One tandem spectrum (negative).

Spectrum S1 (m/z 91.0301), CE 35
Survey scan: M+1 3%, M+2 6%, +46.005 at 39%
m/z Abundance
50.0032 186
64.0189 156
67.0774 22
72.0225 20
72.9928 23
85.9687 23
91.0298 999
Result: Likely formula C5H4N2 ([M-H]-, ion C5H3N2-). Estimated probability 0.97. Elutes at 11.3 min.
Structure candidates for C5H4N2 [M-H]-, most likely first: Pyrrole-2-carbonitrile, N#Cc1ccc[nH]1 (0.15) | 1H-pyrrole-3-carbonitrile, N#Cc1cc[nH]c1 (0.04) | something else (0.81)
Peak formulas, by exact mass: 50.0032 = C3N- (C2H3N lost) | 64.0189 = C4H2N- (HCN lost) | 91.0298 = precursor

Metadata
Source: Homo sapiens
MS platform: Thermo Orbitrap Fusion Lumos Tribrid
Preparation in this study: Untargeted LC-MS on Orbitrap Fusion Lumos, HILIC and reversed-phase columns, each in positive and negative ionisation modes.
Sample metadata: clinical group: leukemia; material: pre-infusion CD19 CAR-T cells; method: HILIC negative mode; outcome: Short term responders; sample source: CAR-T cells
Study: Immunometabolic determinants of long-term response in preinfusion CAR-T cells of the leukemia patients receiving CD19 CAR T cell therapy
